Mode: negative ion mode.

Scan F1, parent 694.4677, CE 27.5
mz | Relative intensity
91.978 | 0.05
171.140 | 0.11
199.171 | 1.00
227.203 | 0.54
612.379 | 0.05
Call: C35H69NO10P-; most likely C34H68NO8P as [M+HCOO]-. No structure assigned. Class: Glycerophospholipids. tR 5.9 min.
Assigned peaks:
  m/z 171.140 C10H19O2-
  m/z 199.171 C12H23O2-
  m/z 227.203 C14H27O2-

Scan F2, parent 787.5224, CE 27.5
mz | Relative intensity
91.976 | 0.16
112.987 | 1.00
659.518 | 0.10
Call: Composition C39H77N2NaO10P-; not identified further. Another ion of the same compound would help confirm this. tR 6.9 min.
Assigned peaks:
  m/z 112.987 C2H2NaO4-

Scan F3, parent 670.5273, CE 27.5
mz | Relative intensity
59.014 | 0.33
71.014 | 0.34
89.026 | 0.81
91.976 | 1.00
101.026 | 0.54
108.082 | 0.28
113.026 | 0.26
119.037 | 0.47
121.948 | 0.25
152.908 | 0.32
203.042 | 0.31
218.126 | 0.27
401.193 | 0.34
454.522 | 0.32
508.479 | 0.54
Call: [M-H]- of HexCer 32:1;O2, C38H73NO8. tR 7.4 min.
Assigned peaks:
  m/z 59.014 C2H3O2-
  m/z 71.014 C3H3O2-
  m/z 89.026 C3H5O3-
  m/z 108.082 C7H10N-
  m/z 113.026 C5H5O3-
  m/z 508.479 C32H62NO3-

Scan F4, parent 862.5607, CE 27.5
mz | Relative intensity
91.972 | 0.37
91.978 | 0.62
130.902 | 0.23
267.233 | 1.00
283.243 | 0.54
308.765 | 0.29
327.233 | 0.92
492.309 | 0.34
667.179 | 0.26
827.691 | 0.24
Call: C48H81NO10P-; most likely C47H80NO8P as [M+HCOO]-. No structure assigned. Class: Glycerophospholipids. tR 7.8 min.
Assigned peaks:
  m/z 267.233 C17H31O2-
  m/z 283.243 C21H31-
  m/z 492.309 C24H47NO7P-

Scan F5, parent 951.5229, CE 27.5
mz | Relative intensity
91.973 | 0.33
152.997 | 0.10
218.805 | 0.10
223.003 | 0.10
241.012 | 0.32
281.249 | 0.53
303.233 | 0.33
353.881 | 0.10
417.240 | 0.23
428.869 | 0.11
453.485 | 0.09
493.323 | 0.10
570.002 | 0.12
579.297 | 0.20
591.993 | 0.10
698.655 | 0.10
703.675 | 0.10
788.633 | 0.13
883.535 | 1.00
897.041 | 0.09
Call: [M-H+HCOONa]- of PI 38:5, C47H81O13P. Another ion of the same compound would help confirm this. tR 8.1 min.

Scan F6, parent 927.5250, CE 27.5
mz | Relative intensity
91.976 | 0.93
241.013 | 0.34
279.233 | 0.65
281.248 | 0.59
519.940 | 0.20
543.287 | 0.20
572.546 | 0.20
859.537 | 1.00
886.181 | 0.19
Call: [M-H+HCOONa]- of PI 36:3, C45H81O13P. Another ion of the same compound would help confirm this. tR 8.3 min.

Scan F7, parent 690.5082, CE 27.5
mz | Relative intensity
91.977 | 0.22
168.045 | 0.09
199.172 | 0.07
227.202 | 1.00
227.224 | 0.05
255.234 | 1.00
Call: Composition C37H73NO8P-; not identified further. Class: Glycerophospholipids. tR 8.6 min.
Assigned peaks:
  m/z 168.045 C4H11NO4P-
  m/z 199.172 C12H23O2-
  m/z 227.202 C14H27O2-
  m/z 255.234 C16H31O2-

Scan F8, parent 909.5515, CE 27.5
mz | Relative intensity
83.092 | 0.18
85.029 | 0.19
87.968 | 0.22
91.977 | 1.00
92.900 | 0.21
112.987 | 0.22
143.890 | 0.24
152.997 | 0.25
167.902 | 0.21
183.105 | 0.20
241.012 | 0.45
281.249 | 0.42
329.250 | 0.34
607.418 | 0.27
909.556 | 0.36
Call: phosphatidylinositol; PI 18:1_22:5; C49H83O13P; [M-H]-. tR 8.7 min.
Assigned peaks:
  m/z 85.029 C4H5O2-
  m/z 152.997 C3H6O5P-
  m/z 241.012 C6H10O8P-
  m/z 281.249 C18H33O2-
  m/z 329.250 C22H33O2-
  m/z 607.418 C35H60O6P-
  m/z 909.556 C49H82O13P- precursor

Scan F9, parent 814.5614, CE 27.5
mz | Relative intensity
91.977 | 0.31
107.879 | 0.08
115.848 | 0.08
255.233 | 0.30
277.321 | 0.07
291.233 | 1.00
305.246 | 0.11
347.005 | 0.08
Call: Composition C44H81NO10P-; not identified further. Class: Glycerophospholipids. tR 9.3 min.
Assigned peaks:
  m/z 255.233 C16H31O2-
  m/z 291.233 C19H31O2-

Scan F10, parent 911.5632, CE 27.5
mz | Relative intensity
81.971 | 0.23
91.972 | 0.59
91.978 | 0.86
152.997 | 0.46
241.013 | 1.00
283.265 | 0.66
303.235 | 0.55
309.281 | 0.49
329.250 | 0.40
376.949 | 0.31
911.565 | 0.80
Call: Level 3: PI 40:5 | C49H85O13P | [M-H]-. tR 9.7 min.
Assigned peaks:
  m/z 152.997 C3H6O5P-
  m/z 241.013 C6H10O8P-
  m/z 283.265 C18H35O2-
  m/z 303.235 C20H31O2-
  m/z 309.281 C20H37O2-
  m/z 329.250 C22H33O2-
  m/z 911.565 C49H84O13P- precursor

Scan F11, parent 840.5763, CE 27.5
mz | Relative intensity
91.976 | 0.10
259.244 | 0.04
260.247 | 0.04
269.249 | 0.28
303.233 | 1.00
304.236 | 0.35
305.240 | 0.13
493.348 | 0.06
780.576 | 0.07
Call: Composition C46H83NO10P-; not identified further. Class: Glycerophospholipids. tR 10.1 min.
Assigned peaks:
  m/z 259.244 C19H31-
  m/z 269.249 C17H33O2-
  m/z 303.233 C20H31O2-
  m/z 493.348 C29H50O4P-

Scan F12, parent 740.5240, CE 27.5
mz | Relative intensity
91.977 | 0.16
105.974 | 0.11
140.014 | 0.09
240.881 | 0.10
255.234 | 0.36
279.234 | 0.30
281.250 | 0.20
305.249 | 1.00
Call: C41H75NO8P-; most likely C41H76NO8P as [M-H]-. No structure assigned. Class: Glycerophospholipids. tR 10.2 min.
Assigned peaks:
  m/z 255.234 C16H31O2-
  m/z 279.234 C18H31O2-
  m/z 281.250 C18H33O2-
  m/z 305.249 C20H33O2-

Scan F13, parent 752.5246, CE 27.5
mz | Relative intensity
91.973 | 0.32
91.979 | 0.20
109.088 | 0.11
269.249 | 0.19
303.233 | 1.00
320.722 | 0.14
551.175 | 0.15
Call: C42H75NO8P-; most likely C42H76NO8P as [M-H]-. No structure assigned. Class: Glycerophospholipids. tR 10.4 min.
Assigned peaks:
  m/z 269.249 C17H33O2-
  m/z 303.233 C20H31O2-

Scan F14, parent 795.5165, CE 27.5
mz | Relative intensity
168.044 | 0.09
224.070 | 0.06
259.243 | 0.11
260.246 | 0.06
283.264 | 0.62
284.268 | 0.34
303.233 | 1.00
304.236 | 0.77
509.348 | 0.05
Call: C44H76O10P-; most likely C44H77O10P as [M-H]-. No structure assigned. Class: Glycerophospholipids. tR 11.0 min.
Assigned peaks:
  m/z 259.243 C19H31-
  m/z 283.264 C18H35O2-
  m/z 303.233 C20H31O2-
  m/z 509.348 C29H49O7-

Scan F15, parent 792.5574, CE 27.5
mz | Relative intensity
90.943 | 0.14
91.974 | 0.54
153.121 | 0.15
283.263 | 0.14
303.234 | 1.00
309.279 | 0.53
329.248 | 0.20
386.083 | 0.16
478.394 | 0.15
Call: C45H79NO8P-; most likely C45H80NO8P as [M-H]-. No structure assigned. Class: Glycerophospholipids. tR 11.4 min.
Assigned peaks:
  m/z 303.234 C20H31O2-
  m/z 309.279 C20H37O2-
  m/z 329.248 C22H33O2-
  m/z 478.394 C29H52NO4-

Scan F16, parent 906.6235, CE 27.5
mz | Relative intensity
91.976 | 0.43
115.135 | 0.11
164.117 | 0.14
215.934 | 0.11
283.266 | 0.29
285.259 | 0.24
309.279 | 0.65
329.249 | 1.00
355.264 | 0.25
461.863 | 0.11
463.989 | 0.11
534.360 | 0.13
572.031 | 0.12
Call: Composition C51H89NO10P-; not identified further. Class: Glycerophospholipids. tR 11.8 min.
Assigned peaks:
  m/z 283.266 C18H35O2-
  m/z 285.259 C21H33-
  m/z 309.279 C20H37O2-
  m/z 329.249 C22H33O2-
  m/z 534.360 C27H53NO7P-

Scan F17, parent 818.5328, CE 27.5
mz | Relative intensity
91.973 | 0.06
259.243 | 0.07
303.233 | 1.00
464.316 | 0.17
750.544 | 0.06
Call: [M-H+HCOONa]- of PE O-38:5, C43H78NO7P. Another ion of the same compound would help confirm this. tR 12.5 min.

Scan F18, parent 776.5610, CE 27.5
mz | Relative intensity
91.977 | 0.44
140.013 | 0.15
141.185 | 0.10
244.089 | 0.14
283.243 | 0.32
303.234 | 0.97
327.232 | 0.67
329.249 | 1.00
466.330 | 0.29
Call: [M-H]- of PE O-40:6, C45H80NO7P. tR 12.5 min.
Assigned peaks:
  m/z 140.013 C2H7NO4P-
  m/z 283.243 C21H31-
  m/z 303.234 C20H31O2-
  m/z 329.249 C22H33O2-
  m/z 466.330 C23H49NO6P-

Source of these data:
Acquired on: Thermo Q Exactive Orbitrap
Run type: pooled QC
This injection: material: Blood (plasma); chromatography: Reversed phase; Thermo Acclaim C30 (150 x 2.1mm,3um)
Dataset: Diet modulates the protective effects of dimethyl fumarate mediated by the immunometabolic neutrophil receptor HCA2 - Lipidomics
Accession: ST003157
